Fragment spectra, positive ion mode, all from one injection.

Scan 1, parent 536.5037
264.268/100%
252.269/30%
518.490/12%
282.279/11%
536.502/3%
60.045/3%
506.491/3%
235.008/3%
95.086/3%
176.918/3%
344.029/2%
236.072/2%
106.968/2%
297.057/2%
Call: Assigned ions: 282.279 C18H36NO+, 264.268 C18H34N+, 252.269 C17H34N+. ceramide; Cer 18:1;O2/16:1; C34H65NO3; [M+H]+. Double-bond positions are not determined.

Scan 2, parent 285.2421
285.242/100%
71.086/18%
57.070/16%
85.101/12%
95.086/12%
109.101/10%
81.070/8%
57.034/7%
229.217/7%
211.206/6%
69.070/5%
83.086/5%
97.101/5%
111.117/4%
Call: Fragments: 95.086 C7H11+, 85.101 C6H13+, 71.086 C5H11+, 57.070 C4H9+. Composition C17H33O3+; not identified further. Class: Glycerolipids. (p = 1.00).

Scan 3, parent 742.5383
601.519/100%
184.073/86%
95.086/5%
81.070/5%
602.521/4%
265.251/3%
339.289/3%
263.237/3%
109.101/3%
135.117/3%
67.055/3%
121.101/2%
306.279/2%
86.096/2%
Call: Peaks explained: 601.519 C39H69O4+, 184.073 C5H15NO4P+, 95.086 C7H11+, 81.070 C6H9+. Composition C41H77NO8P+; not identified further. Class: Glycerophospholipids. (p = 0.99).

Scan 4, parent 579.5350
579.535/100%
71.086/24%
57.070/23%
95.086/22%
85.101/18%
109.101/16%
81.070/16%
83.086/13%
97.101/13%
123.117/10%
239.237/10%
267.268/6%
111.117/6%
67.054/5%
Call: Peaks explained: 71.086 C5H11+, 57.070 C4H9+. Composition C37H71O4+; not identified further. (p = 1.00).

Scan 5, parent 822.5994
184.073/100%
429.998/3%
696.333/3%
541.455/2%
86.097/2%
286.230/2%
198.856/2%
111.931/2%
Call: Composition C47H85NO8P+; not identified further. (p = 0.95).

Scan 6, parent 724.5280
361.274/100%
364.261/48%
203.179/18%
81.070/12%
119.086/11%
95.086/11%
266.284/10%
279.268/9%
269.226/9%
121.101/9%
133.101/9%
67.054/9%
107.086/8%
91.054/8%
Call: Assigned ions: 364.261 C18H39NO4P+, 361.274 C23H37O3+. Composition C41H75NO7P+; not identified further. (p = 1.00).

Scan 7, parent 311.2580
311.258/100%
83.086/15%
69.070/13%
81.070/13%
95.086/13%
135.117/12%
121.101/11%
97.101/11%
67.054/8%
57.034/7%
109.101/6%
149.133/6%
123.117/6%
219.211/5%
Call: Assigned ions: 135.117 C10H15+, 121.101 C9H13+, 95.086 C7H11+, 83.086 C6H11+, 81.070 C6H9+, 69.070 C5H9+. Composition C19H35O3+; not identified further. May be an in-source fragment. (p = 1.00).

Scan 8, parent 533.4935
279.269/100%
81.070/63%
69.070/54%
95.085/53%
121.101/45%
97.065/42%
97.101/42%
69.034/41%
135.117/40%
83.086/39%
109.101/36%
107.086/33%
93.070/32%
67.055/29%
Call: Fragments: 279.269 C19H35O+, 121.101 C9H13+, 97.065 C6H9O+, 95.085 C7H11+, 81.070 C6H9+, 69.070 C5H9+. Composition C35H65O3+; not identified further. (p = 0.95).

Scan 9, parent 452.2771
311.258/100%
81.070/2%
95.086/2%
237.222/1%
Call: Composition C21H43NO7P+; not identified further. (p = 1.00).

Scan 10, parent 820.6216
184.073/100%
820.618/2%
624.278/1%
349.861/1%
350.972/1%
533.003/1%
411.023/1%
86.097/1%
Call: [M+H]+ of PC O-40:6, C48H86NO7P (rule-based lipid annotation).

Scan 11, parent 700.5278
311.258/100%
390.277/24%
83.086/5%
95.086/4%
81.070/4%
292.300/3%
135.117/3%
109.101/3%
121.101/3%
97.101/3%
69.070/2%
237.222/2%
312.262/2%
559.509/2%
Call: Fragments: 390.277 C20H41NO4P+, 311.258 C19H35O3+, 83.086 C6H11+. Composition C39H75NO7P+; not identified further. (p = 1.00).

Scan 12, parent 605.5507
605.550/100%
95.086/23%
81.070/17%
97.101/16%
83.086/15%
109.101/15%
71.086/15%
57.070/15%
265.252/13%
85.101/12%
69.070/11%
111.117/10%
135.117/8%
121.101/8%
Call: Fragments: 95.086 C7H11+, 81.070 C6H9+. Composition C39H73O4+; not identified further. (p = 1.00).

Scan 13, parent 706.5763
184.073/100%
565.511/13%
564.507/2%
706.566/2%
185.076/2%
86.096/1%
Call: [M+H]+ of PC O-31:0, C39H80NO7P (rule-based lipid annotation). Sum composition; the individual chains are not resolved.

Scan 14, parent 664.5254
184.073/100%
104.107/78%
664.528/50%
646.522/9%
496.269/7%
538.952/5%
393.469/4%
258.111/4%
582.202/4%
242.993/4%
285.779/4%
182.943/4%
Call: Assigned ions: 258.111 C8H21NO6P+, 184.073 C5H15NO4P+, 104.107 C5H14NO+. Lipid: PC O-28:0 (C36H74NO7P, [M+H]+). Sum composition; the individual chains are not resolved.

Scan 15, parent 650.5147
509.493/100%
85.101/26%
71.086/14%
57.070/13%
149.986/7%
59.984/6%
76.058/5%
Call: Composition C35H73NO7P+; not identified further. (p = 0.96).

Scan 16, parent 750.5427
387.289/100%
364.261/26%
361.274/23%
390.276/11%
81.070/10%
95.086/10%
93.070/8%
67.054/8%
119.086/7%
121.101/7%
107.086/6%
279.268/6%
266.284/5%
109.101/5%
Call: Fragment formulas: 387.289 C25H39O3+, 364.261 C18H39NO4P+, 361.274 C23H37O3+. Composition C43H77NO7P+; not identified further. (p = 1.00).

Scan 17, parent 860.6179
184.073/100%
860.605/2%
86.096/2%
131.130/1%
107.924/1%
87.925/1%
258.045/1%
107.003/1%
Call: Lipid: PC 42:7 (C50H86NO8P, [M+H]+). Sum composition; the individual chains are not resolved.

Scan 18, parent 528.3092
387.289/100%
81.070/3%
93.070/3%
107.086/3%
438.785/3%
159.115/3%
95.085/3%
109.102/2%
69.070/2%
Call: Fragments are those of a lysophosphatidylethanolamine. Mass fits LPE 22:5, C27H46NO7P, as [M+H]+. Double-bond position and branching are not determined.

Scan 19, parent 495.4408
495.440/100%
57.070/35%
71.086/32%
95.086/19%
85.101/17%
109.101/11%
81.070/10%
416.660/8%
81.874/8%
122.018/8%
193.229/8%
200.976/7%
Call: Assigned ions: 95.086 C7H11+, 85.101 C6H13+, 71.086 C5H11+, 57.070 C4H9+. Likely formula C31H60O5 ([M+H-H2O]+, ion C31H59O4+). (p = 0.92).

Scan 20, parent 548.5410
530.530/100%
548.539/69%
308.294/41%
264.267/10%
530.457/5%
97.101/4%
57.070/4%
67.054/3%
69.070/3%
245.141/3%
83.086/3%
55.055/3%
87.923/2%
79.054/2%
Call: Main product ions: 530.530 C36H68NO+, 308.294 C20H38NO+. Composition C36H70NO2+; not identified further. (p = 1.00).

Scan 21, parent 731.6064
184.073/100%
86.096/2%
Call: Composition C41H84N2O6P+; not identified further. (p = 1.00).

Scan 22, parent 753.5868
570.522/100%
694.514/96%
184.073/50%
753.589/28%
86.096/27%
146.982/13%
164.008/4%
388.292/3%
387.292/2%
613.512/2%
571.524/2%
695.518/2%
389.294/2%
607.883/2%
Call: Assigned ions: 694.514 C38H74NNaO6P+, 570.522 C36H69NNaO2+, 146.982 C2H5NaO4P+, 86.096 C5H12N+. Lipid SM 36:1;O2 (C41H83N2O6P, [M+Na]+); chains and positions are not fixed. (p = 0.95).

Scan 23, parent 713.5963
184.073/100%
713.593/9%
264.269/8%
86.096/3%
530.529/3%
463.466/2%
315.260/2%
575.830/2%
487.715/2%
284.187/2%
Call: Composition C41H82N2O5P+; not identified further. (p = 0.94).

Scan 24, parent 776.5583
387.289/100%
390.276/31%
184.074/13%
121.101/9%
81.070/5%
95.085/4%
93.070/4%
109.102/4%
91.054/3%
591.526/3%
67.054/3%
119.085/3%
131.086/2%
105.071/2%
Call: Assigned ions: 390.276 C20H41NO4P+, 387.289 C25H39O3+, 184.074 C5H15NO4P+, 121.101 C9H13+, 95.085 C7H11+, 81.070 C6H9+. Composition C45H79NO7P+; not identified further. (p = 1.00).

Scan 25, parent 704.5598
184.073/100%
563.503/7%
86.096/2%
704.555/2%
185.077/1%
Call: Assigned ions: 563.503 C36H67O4+, 184.073 C5H15NO4P+. Lipid PC O-31:1 (C39H78NO7P, [M+H]+); chains and positions are not fixed. (p = 0.99).

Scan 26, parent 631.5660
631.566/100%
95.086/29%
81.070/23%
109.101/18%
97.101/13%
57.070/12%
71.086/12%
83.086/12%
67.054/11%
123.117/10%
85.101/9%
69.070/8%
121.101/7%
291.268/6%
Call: Assigned ions: 109.101 C8H13+, 97.101 C7H13+, 95.086 C7H11+, 81.070 C6H9+, 71.086 C5H11+, 57.070 C4H9+. Composition C41H75O4+; not identified further. (p = 0.95).

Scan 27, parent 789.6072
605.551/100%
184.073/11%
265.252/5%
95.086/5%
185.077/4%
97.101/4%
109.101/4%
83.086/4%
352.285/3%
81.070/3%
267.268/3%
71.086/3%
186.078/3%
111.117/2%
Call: Unassigned.

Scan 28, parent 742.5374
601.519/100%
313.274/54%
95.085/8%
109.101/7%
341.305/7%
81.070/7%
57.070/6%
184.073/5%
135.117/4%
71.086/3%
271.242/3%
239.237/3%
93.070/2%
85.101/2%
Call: Peaks explained: 601.519 C39H69O4+, 341.305 C21H41O3+, 313.274 C19H37O3+, 109.101 C8H13+, 95.085 C7H11+, 81.070 C6H9+. Composition C41H77NO8P+; not identified further. (p = 1.00).

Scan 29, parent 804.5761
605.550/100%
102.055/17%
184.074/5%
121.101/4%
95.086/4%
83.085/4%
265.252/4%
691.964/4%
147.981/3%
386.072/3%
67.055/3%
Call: Fragment formulas: 605.550 C39H73O4+, 184.074 C5H15NO4P+, 102.055 C4H8NO2+. Likely formula C43H82NO10P ([M+H]+, ion C43H83NO10P+). (p = 0.96).
Possible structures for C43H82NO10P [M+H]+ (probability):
CCCCCCCCC=CCCCCCCCC(=O)OC(COC(=O)CCCCCCCCCCCCCCCCC)COP(=O)(O)OCCNCC(=O)O, p=30%
PT(18:0/18:1(9Z)), CCCCCCCCC=CCCCCCCCC(=O)OC(COC(=O)CCCCCCCCCCCCCCCCC)COP(=O)(O)OC(C)C(N)C(=O)O, p=11%
CCCCCCCCC=CCCCCCCCC(=O)OC(COC(=O)CCCCCCCCCCCCCCCCC)COP(=O)(O)OCC(NC)C(=O)O, p=3%
none of these, p=56%

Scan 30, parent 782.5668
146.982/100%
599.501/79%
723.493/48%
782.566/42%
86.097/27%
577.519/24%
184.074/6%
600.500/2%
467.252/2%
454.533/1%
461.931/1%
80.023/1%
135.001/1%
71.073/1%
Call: Fragments: 723.493 C39H73NaO8P+, 146.982 C2H5NaO4P+, 86.097 C5H12N+. Composition C42H82NNaO8P+; not identified further. (p = 0.97).

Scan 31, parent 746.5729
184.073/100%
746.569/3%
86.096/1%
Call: Lipid PC 33:1 (C41H80NO8P, [M+H]+); chains and positions are not fixed. (p = 1.00).

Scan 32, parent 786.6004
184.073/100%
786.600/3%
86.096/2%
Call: Composition C44H85NO8P+; not identified further. (p = 1.00).

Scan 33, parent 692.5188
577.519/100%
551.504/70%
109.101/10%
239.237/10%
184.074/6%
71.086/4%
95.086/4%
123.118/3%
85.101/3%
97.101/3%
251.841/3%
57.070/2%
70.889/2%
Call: Assigned ions: 551.504 C35H67O4+, 239.237 C16H31O+, 184.074 C5H15NO4P+, 109.101 C8H13+, 95.086 C7H11+, 71.086 C5H11+. Composition C37H75NO8P+; not identified further. (p = 0.98).

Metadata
Source: Homo sapiens
Instrument: Thermo Q Exactive Orbitrap
Genotype: THEM6 knockout 1 (CRISPR)
Strain: 22Rv1
Extract: butanol-methanol 1:1
Material: prostate cancer cells
Sample: condition: 22rv1_T6_KO1; chromatography: Reversed phase; Acquity CSH C18 (100 x 2.1mm, 1.7um)
Project: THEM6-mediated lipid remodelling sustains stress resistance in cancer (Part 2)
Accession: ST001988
